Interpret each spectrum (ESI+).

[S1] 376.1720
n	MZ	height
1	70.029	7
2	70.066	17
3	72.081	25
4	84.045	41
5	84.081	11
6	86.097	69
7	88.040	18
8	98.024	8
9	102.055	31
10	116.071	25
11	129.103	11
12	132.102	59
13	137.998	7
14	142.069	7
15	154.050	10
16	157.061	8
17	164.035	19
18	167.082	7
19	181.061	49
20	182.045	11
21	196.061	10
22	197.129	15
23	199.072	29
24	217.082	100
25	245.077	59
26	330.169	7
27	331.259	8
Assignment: Likely formula C15H25N3O8 ([M+H]+, ion C15H26N3O8+). Class: Polypeptides. Confidence 0.96. RT = 1.1 min.
Peak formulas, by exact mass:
m/z 245.077 C9H13N2O6+
m/z 217.082 C8H13N2O5+
m/z 199.072 C8H11N2O4+
m/z 197.129 C10H17N2O2+
m/z 196.061 C9H10NO4+
m/z 182.045 C8H8NO4+
m/z 181.061 C8H9N2O3+
m/z 167.082 C8H11N2O2+
m/z 164.035 C8H6NO3+
m/z 157.061 C6H9N2O3+
m/z 154.050 C7H8NO3+
m/z 132.102 C6H14NO2+
m/z 129.103 C6H13N2O+
m/z 116.071 C5H10NO2+
m/z 102.055 C4H8NO2+
m/z 98.024 C4H4NO2+
m/z 88.040 C3H6NO2+
m/z 86.097 C5H12N+
m/z 84.081 C5H10N+
m/z 84.045 C4H6NO+
m/z 72.081 C4H10N+
m/z 70.066 C4H8N+
m/z 70.029 C3H4NO+
Candidates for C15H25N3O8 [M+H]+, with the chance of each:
Asp-Glu-Leu, CC(C)CC(NC(=O)C(CCC(=O)O)NC(=O)C(N)CC(=O)O)C(=O)O: 0.10
Asp-Glu-Ile, CCC(C)C(NC(=O)C(CCC(=O)O)NC(=O)C(N)CC(=O)O)C(=O)O: 0.07
Glu-Asp-Ile, CCC(C)C(NC(=O)C(CC(=O)O)NC(=O)C(N)CCC(=O)O)C(=O)O: 0.04
something else: 0.79

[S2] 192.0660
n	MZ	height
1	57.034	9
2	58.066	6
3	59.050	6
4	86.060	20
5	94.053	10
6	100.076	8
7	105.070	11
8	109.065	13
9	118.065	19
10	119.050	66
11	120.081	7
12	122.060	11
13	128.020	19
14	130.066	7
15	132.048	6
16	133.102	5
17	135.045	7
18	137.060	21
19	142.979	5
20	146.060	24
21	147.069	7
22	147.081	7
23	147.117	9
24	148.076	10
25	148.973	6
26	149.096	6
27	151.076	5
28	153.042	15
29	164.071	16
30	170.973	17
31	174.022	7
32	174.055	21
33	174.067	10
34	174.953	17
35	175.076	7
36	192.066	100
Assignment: Ion formula C10H10NO3+; adduct and structure open. Confidence 0.99. RT = 1.0 min.
Peak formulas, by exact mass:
m/z 192.066 C10H10NO3+ (precursor)
m/z 174.055 C10H8NO2+
m/z 164.071 C9H10NO2+
m/z 153.042 C7H7NO3+•
m/z 148.076 C9H10NO+
m/z 147.069 C9H9NO+•
m/z 146.060 C9H8NO+
m/z 137.060 C8H9O2+
m/z 135.045 C8H7O2+
m/z 130.066 C9H8N+
m/z 122.060 C7H8NO+
m/z 120.081 C8H10N+
m/z 119.050 C8H7O+
m/z 118.065 C8H8N+
m/z 109.065 C7H9O+
m/z 105.070 C8H9+
m/z 57.034 C3H5O+

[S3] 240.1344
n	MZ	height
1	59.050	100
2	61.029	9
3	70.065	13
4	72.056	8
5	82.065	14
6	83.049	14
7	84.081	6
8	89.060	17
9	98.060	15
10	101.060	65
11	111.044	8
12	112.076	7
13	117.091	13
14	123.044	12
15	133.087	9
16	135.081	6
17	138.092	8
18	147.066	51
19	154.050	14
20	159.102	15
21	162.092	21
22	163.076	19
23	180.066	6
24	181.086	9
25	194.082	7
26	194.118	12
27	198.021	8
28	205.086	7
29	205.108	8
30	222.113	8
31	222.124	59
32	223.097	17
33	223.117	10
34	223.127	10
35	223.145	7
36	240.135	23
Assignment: Best ion formula, uncertain: C11H18N3O3+. Confidence 0.61. RT = 0.9 min.
Peak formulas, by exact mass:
m/z 240.135 C11H18N3O3+ (precursor)
m/z 222.124 C11H16N3O2+
m/z 194.082 C10H12NO3+
m/z 181.086 C10H13O3+
m/z 180.066 C9H10NO3+
m/z 163.076 C10H11O2+
m/z 162.092 C10H12NO+
m/z 159.102 C8H15O3+
m/z 154.050 C7H8NO3+
m/z 138.092 C8H12NO+
m/z 135.081 C9H11O+
m/z 123.044 C7H7O2+
m/z 117.091 C6H13O2+
m/z 112.076 C6H10NO+
m/z 111.044 C6H7O2+
m/z 101.060 C5H9O2+
m/z 98.060 C5H8NO+
m/z 84.081 C5H10N+
m/z 83.049 C5H7O+
m/z 82.065 C5H8N+
m/z 70.065 C4H8N+
m/z 61.029 C2H5O2+
m/z 59.050 C3H7O+

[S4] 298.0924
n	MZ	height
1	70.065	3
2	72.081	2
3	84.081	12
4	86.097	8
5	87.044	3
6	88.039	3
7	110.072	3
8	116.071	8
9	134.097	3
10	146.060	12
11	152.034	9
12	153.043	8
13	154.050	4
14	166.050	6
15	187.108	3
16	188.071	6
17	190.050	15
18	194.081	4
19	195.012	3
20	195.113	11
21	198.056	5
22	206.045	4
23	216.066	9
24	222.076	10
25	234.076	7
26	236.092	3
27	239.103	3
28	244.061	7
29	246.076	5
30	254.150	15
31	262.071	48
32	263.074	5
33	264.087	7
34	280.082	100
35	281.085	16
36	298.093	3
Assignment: Likely formula C13H15NO7 ([M+H]+, ion C13H16NO7+). Confidence 0.72. RT = 0.9 min.
Peak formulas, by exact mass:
m/z 298.093 C13H16NO7+ (precursor)
m/z 280.082 C13H14NO6+
m/z 262.071 C13H12NO5+
m/z 244.061 C13H10NO4+
m/z 234.076 C12H12NO4+
m/z 222.076 C11H12NO4+
m/z 216.066 C12H10NO3+
m/z 198.056 C12H8NO2+
m/z 190.050 C10H8NO3+
m/z 188.071 C11H10NO2+
m/z 166.050 C8H8NO3+
m/z 152.034 C7H6NO3+
m/z 146.060 C9H8NO+
m/z 116.071 C5H10NO2+
m/z 86.097 C5H12N+
m/z 84.081 C5H10N+

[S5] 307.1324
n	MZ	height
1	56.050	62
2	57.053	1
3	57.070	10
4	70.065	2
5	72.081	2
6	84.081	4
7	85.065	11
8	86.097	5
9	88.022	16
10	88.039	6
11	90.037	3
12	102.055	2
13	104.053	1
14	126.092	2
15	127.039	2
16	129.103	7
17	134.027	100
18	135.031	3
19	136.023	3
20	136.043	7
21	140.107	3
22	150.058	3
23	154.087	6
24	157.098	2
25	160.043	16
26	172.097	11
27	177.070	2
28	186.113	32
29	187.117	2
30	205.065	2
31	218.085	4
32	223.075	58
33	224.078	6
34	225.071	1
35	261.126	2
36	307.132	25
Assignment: [M+H]+ of C12H22N2O5S; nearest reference CCCCC(=O)NC(CCSCC(N)C(=O)O)C(=O)O, or a close isomer. RT = 0.9 min.
Peak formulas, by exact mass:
m/z 307.132 C12H23N2O5S+ (precursor)
m/z 223.075 C7H15N2O4S+
m/z 186.113 C9H16NO3+
m/z 172.097 C8H14NO3+
m/z 160.043 C6H10NO2S+
m/z 154.087 C8H12NO2+
m/z 150.058 C5H12NO2S+
m/z 136.043 C4H10NO2S+
m/z 134.027 C4H8NO2S+
m/z 129.103 C6H13N2O+
m/z 127.039 C6H7O3+
m/z 104.053 C4H10NS+
m/z 88.039 C3H6NO2+
m/z 88.022 C3H6NS+
m/z 86.097 C5H12N+
m/z 85.065 C5H9O+
m/z 84.081 C5H10N+
m/z 72.081 C4H10N+
m/z 70.065 C4H8N+
m/z 57.070 C4H9+
m/z 56.050 C3H6N+

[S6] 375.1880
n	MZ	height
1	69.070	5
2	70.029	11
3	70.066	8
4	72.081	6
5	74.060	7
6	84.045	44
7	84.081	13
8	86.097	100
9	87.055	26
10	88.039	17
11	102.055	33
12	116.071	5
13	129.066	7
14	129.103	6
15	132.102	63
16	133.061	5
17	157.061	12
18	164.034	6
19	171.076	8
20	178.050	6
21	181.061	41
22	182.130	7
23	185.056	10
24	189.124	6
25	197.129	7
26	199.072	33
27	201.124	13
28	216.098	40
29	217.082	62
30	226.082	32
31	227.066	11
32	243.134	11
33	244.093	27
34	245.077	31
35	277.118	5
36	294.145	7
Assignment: Likely formula C15H26N4O7 ([M+H]+, ion C15H27N4O7+). Confidence 0.98. RT = 0.9 min.
Peak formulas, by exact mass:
m/z 294.145 C14H20N3O4+
m/z 277.118 C14H17N2O4+
m/z 245.077 C9H13N2O6+
m/z 244.093 C9H14N3O5+
m/z 243.134 C11H19N2O4+
m/z 227.066 C9H11N2O5+
m/z 226.082 C9H12N3O4+
m/z 217.082 C8H13N2O5+
m/z 216.098 C8H14N3O4+
m/z 201.124 C9H17N2O3+
m/z 199.072 C8H11N2O4+
m/z 197.129 C10H17N2O2+
m/z 189.124 C8H17N2O3+
m/z 185.056 C7H9N2O4+
m/z 182.130 C9H16N3O+
m/z 181.061 C8H9N2O3+
m/z 178.050 C9H8NO3+
m/z 171.076 C7H11N2O3+
m/z 164.034 C8H6NO3+
m/z 157.061 C6H9N2O3+
m/z 133.061 C4H9N2O3+
m/z 132.102 C6H14NO2+
m/z 129.103 C6H13N2O+
m/z 129.066 C5H9N2O2+
m/z 116.071 C5H10NO2+
m/z 102.055 C4H8NO2+
m/z 88.039 C3H6NO2+
m/z 87.055 C3H7N2O+
m/z 86.097 C5H12N+
m/z 84.081 C5H10N+
m/z 84.045 C4H6NO+
m/z 74.060 C3H8NO+
m/z 72.081 C4H10N+
m/z 70.066 C4H8N+
m/z 70.029 C3H4NO+
m/z 69.070 C5H9+
Candidates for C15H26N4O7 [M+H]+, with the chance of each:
Asn-Glu-Ile, CCC(C)C(NC(=O)C(CCC(=O)O)NC(=O)C(N)CC(N)=O)C(=O)O: 0.09
Asn-Glu-Leu, CC(C)CC(NC(=O)C(CCC(=O)O)NC(=O)C(N)CC(N)=O)C(=O)O: 0.06
something else: 0.85

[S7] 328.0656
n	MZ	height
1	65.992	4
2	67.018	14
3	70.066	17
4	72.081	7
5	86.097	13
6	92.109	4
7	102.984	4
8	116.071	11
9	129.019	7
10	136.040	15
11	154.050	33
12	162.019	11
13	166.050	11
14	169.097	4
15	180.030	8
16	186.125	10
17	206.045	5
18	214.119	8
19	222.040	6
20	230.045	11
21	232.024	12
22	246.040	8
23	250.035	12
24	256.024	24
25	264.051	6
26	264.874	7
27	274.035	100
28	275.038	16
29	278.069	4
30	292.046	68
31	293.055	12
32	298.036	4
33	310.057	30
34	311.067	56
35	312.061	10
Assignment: Likely formula C13H13NO9 ([M+H]+, ion C13H14NO9+). Confidence 0.98. RT = 1.1 min.
Peak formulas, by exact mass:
m/z 310.057 C13H12NO8+
m/z 292.046 C13H10NO7+
m/z 274.035 C13H8NO6+
m/z 264.051 C12H10NO6+
m/z 250.035 C11H8NO6+
m/z 246.040 C12H8NO5+
m/z 232.024 C11H6NO5+
m/z 230.045 C12H8NO4+
m/z 222.040 C10H8NO5+
m/z 206.045 C10H8NO4+
m/z 180.030 C8H6NO4+
m/z 166.050 C8H8NO3+
m/z 154.050 C7H8NO3+
m/z 136.040 C7H6NO2+
m/z 129.019 C5H5O4+
m/z 116.071 C5H10NO2+
m/z 70.066 C4H8N+
m/z 67.018 C4H3O+

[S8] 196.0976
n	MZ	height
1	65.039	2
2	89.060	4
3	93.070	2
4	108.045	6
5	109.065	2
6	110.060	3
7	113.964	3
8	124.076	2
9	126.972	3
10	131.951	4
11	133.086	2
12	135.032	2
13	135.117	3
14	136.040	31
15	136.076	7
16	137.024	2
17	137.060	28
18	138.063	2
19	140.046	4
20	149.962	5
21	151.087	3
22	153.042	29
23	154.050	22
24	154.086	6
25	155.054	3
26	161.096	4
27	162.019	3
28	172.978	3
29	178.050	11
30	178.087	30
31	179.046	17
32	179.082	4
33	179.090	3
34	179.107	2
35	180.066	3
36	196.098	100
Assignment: Likely formula C10H13NO3 ([M+H]+, ion C10H14NO3+). Class: Benzene and substituted derivatives. Confidence 0.95. RT = 1.1 min.
Peak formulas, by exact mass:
m/z 196.098 C10H14NO3+ (precursor)
m/z 180.066 C9H10NO3+
m/z 178.087 C10H12NO2+
m/z 154.086 C8H12NO2+
m/z 154.050 C7H8NO3+
m/z 153.042 C7H7NO3+•
m/z 137.060 C8H9O2+
m/z 137.024 C7H5O3+
m/z 136.076 C8H10NO+
m/z 136.040 C7H6NO2+
m/z 124.076 C7H10NO+
m/z 110.060 C6H8NO+
m/z 109.065 C7H9O+
m/z 108.045 C6H6NO+
m/z 93.070 C7H9+
m/z 89.060 C4H9O2+
m/z 65.039 C5H5+

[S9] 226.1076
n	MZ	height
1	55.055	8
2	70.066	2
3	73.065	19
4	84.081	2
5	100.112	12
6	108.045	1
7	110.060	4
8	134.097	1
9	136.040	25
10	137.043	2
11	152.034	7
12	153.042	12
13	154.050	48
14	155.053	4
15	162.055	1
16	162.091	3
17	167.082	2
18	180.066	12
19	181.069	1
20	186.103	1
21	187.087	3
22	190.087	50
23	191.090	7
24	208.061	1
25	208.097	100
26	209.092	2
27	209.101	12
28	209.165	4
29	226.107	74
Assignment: Likely formula C11H15NO4 ([M+H]+, ion C11H16NO4+). Class: Benzene and substituted derivatives. Confidence 1.00. RT = 0.9 min.
Peak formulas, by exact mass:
m/z 226.107 C11H16NO4+ (precursor)
m/z 208.097 C11H14NO3+
m/z 190.087 C11H12NO2+
m/z 180.066 C9H10NO3+
m/z 154.050 C7H8NO3+
m/z 153.042 C7H7NO3+•
m/z 152.034 C7H6NO3+
m/z 136.040 C7H6NO2+
m/z 73.065 C4H9O+
m/z 55.055 C4H7+
Candidates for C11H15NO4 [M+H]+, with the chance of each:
CC(O)C(C)Nc1cc(C(=O)O)ccc1O (in silico): 0.13
something else: 0.87

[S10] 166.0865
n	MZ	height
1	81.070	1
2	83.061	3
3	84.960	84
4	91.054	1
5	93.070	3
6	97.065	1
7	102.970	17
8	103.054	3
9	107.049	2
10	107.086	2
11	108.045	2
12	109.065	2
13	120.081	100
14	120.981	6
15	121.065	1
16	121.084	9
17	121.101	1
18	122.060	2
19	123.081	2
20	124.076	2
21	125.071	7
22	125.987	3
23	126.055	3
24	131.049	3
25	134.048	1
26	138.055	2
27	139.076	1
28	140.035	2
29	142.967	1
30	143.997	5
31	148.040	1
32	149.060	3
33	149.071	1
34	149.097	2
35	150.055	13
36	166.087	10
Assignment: Ion formula C9H12NO2+; adduct and structure open. Class: Carboxylic acids and derivatives. May be an in-source fragment. Confidence 1.00. RT = 0.9 min.
Peak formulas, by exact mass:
m/z 166.087 C9H12NO2+ (precursor)
m/z 150.055 C8H8NO2+
m/z 120.081 C8H10N+

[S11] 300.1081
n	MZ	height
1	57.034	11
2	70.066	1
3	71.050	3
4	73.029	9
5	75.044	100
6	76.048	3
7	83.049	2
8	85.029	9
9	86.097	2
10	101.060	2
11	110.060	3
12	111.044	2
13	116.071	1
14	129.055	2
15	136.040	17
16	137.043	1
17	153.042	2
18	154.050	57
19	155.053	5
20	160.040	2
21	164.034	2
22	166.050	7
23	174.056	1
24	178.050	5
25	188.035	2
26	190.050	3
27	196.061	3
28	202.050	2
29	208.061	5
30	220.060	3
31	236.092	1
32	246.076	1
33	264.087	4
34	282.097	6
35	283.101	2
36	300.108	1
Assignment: Likely formula C13H17NO7 ([M+H]+, ion C13H18NO7+). Confidence 0.99. RT = 1.1 min.
Peak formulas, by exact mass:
m/z 300.108 C13H18NO7+ (precursor)
m/z 282.097 C13H16NO6+
m/z 208.061 C10H10NO4+
m/z 178.050 C9H8NO3+
m/z 166.050 C8H8NO3+
m/z 154.050 C7H8NO3+
m/z 136.040 C7H6NO2+
m/z 85.029 C4H5O2+
m/z 75.044 C3H7O2+
m/z 73.029 C3H5O2+
m/z 57.034 C3H5O+

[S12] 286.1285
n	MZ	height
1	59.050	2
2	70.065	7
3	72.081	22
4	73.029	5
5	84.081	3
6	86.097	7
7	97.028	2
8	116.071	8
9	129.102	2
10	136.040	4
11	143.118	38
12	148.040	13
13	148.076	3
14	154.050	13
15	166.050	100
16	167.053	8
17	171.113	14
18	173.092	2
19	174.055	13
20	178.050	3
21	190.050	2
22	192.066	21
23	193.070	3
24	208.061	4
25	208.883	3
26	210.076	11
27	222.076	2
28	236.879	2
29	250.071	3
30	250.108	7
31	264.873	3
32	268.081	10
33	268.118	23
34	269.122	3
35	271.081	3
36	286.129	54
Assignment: Likely formula C13H19NO6 ([M+H]+, ion C13H20NO6+). Class: Benzene and substituted derivatives. Confidence 0.98. RT = 0.9 min.
Peak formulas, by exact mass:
m/z 286.129 C13H20NO6+ (precursor)
m/z 268.118 C13H18NO5+
m/z 250.108 C13H16NO4+
m/z 210.076 C10H12NO4+
m/z 208.061 C10H10NO4+
m/z 192.066 C10H10NO3+
m/z 174.055 C10H8NO2+
m/z 166.050 C8H8NO3+
m/z 154.050 C7H8NO3+
m/z 148.040 C8H6NO2+
m/z 116.071 C5H10NO2+
m/z 86.097 C5H12N+
m/z 73.029 C3H5O2+
m/z 72.081 C4H10N+
m/z 70.065 C4H8N+

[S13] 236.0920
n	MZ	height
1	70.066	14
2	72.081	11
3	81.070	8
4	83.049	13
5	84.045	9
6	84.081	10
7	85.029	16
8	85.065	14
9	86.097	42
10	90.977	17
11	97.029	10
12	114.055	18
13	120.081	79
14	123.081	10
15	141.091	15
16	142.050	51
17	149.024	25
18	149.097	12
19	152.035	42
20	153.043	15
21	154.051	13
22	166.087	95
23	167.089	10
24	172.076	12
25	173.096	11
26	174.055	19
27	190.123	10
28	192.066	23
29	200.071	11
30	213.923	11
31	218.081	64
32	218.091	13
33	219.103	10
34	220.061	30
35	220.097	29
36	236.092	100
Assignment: Ion formula C12H14NO4+; adduct and structure open. Confidence 0.99. RT = 1.1 min.
Peak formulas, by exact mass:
m/z 236.092 C12H14NO4+ (precursor)
m/z 220.061 C11H10NO4+
m/z 218.081 C12H12NO3+
m/z 200.071 C12H10NO2+
m/z 192.066 C10H10NO3+
m/z 174.055 C10H8NO2+
m/z 172.076 C11H10NO+
m/z 166.087 C9H12NO2+
m/z 154.051 C7H8NO3+
m/z 153.043 C7H7NO3+•
m/z 152.035 C7H6NO3+
m/z 149.097 C10H13O+
m/z 149.024 C8H5O3+
m/z 142.050 C6H8NO3+
m/z 123.081 C8H11O+
m/z 120.081 C8H10N+
m/z 114.055 C5H8NO2+
m/z 97.029 C5H5O2+
m/z 85.065 C5H9O+
m/z 85.029 C4H5O2+
m/z 84.081 C5H10N+
m/z 84.045 C4H6NO+
m/z 83.049 C5H7O+
m/z 81.070 C6H9+
m/z 72.081 C4H10N+
m/z 70.066 C4H8N+

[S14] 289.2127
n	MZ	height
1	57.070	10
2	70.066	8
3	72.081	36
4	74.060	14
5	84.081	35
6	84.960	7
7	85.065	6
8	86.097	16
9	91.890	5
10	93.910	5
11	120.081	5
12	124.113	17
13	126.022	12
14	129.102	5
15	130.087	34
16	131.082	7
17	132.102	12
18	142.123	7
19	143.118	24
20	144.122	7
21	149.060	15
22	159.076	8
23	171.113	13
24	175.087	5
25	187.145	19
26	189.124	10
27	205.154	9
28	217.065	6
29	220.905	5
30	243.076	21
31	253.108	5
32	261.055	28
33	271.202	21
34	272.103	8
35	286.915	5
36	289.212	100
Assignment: Likely formula C14H28N2O4 ([M+H]+, ion C14H29N2O4+). Confidence 0.80. RT = 1.1 min.
Peak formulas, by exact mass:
m/z 289.212 C14H29N2O4+ (precursor)
m/z 271.202 C14H27N2O3+
m/z 205.154 C9H21N2O3+
m/z 189.124 C8H17N2O3+
m/z 187.145 C9H19N2O2+
m/z 171.113 C8H15N2O2+
m/z 159.076 C6H11N2O3+
m/z 149.060 C9H9O2+
m/z 143.118 C7H15N2O+
m/z 142.123 C8H16NO+
m/z 132.102 C6H14NO2+
m/z 131.082 C5H11N2O2+
m/z 130.087 C6H12NO2+
m/z 129.102 C6H13N2O+
m/z 124.113 C8H14N+
m/z 120.081 C8H10N+
m/z 86.097 C5H12N+
m/z 85.065 C5H9O+
m/z 84.081 C5H10N+
m/z 74.060 C3H8NO+
m/z 72.081 C4H10N+
m/z 70.066 C4H8N+
m/z 57.070 C4H9+
Candidates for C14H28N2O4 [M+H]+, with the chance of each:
8-[[(1S)-5-amino-1-carboxypentyl]amino]octanoic acid, NCCCCC(NCCCCCCCC(=O)O)C(=O)O: 0.06
NCCCCC(NC(=O)CCCCCCCO)C(=O)O (in silico): 0.04
CCCCCC(O)CC(=O)NC(CCCCN)C(=O)O (in silico): 0.03
something else: 0.87

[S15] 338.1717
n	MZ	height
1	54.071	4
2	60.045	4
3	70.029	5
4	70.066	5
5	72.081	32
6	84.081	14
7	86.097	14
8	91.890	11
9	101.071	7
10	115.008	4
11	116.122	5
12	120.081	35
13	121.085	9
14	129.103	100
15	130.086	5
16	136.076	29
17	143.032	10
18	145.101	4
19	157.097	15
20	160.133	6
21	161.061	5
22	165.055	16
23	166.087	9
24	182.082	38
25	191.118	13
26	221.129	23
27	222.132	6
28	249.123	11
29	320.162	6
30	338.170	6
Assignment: Likely formula C16H23N3O5 ([M+H]+, ion C16H24N3O5+). Confidence 0.97. RT = 1.1 min.
Peak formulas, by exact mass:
m/z 338.170 C16H24N3O5+ (precursor)
m/z 249.123 C13H17N2O3+
m/z 221.129 C12H17N2O2+
m/z 191.118 C11H15N2O+
m/z 182.082 C9H12NO3+
m/z 166.087 C9H12NO2+
m/z 165.055 C9H9O3+
m/z 161.061 C10H9O2+
m/z 160.133 C8H18NO2+
m/z 157.097 C7H13N2O2+
m/z 145.101 C11H13+
m/z 143.032 C4H5N3O3+•
m/z 136.076 C8H10NO+
m/z 130.086 C6H12NO2+
m/z 129.103 C6H13N2O+
m/z 120.081 C8H10N+
m/z 101.071 C4H9N2O+
m/z 86.097 C5H12N+
m/z 84.081 C5H10N+
m/z 72.081 C4H10N+
m/z 70.066 C4H8N+
m/z 70.029 C3H4NO+
m/z 60.045 C2H6NO+
Candidates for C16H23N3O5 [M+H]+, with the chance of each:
Gly-Val-Tyr, CC(C)C(NC(=O)CN)C(=O)NC(Cc1ccc(O)cc1)C(=O)O: 0.19
Val-Gly-Tyr, CC(C)C(N)C(=O)NCC(=O)NC(Cc1ccc(O)cc1)C(=O)O: 0.04
something else: 0.77

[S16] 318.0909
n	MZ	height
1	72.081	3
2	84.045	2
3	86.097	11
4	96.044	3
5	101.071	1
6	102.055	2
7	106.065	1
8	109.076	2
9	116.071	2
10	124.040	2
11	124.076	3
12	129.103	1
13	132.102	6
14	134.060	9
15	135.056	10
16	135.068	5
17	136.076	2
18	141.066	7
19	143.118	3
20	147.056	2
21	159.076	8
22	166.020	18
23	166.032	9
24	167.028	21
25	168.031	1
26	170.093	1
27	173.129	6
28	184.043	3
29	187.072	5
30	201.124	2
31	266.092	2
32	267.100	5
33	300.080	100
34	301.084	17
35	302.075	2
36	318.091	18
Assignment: Likely formula C15H15N3O3S ([M+H]+, ion C15H16N3O3S+). Class: Benzimidazoles. Confidence 0.86. RT = 0.9 min.
Peak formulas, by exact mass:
m/z 318.091 C15H16N3O3S+ (precursor)
m/z 300.080 C15H14N3O2S+
m/z 167.028 C7H7N2OS+
m/z 166.032 C8H8NOS+
m/z 166.020 C7H6N2OS+•
m/z 159.076 C6H11N2O3+
m/z 141.066 C6H9N2O2+
m/z 135.056 C7H7N2O+
m/z 134.060 C8H8NO+
Candidates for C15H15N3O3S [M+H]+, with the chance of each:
Cc1c(CSc2nc3ccc(O)cc3[nH]2)[nH]cc(CO)c1=O (in silico): 0.10
something else: 0.90

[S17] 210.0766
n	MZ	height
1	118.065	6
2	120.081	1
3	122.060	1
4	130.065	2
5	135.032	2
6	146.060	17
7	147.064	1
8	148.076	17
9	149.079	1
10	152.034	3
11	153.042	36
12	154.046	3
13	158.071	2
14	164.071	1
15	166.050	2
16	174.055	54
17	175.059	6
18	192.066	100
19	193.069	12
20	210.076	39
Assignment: Likely formula C10H11NO4 ([M+H]+, ion C10H12NO4+). Confidence 0.94. RT = 1.0 min.
Peak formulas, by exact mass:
m/z 210.076 C10H12NO4+ (precursor)
m/z 192.066 C10H10NO3+
m/z 174.055 C10H8NO2+
m/z 153.042 C7H7NO3+•
m/z 148.076 C9H10NO+
m/z 146.060 C9H8NO+
m/z 118.065 C8H8N+
Candidates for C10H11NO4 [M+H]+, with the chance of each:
CC(=O)CNc1cc(C(=O)O)ccc1O: 0.24
something else: 0.76

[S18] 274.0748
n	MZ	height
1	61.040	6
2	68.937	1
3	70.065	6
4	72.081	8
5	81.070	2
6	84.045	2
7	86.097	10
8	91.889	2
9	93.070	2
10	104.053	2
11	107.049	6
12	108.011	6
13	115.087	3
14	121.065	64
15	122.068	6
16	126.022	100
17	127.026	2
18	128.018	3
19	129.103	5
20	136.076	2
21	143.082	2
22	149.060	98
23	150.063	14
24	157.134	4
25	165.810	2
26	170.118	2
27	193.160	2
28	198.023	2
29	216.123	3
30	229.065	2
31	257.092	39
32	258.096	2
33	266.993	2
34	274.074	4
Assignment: Likely formula C11H15NO5S ([M+H]+, ion C11H16NO5S+). Class: Fatty Acyls. Confidence 0.96. RT = 1.1 min.
Peak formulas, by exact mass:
m/z 274.074 C11H16NO5S+ (precursor)
m/z 149.060 C9H9O2+
m/z 126.022 C2H8NO3S+
m/z 121.065 C8H9O+
m/z 108.011 C2H6NO2S+
m/z 107.049 C7H7O+
m/z 86.097 C5H12N+
m/z 72.081 C4H10N+
m/z 70.065 C4H8N+
Candidates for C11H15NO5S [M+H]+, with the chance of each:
O=C(CCc1cccc(O)c1)NCCS(=O)(=O)O (in silico): 0.19
something else: 0.81

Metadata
Sample origin: Homo sapiens
Instrument: Q Exactive
Preparation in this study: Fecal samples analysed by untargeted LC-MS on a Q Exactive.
Material: feces
Clinical group: inflammatory bowel disease
Dataset: IBD Stool Samples Metabolomics
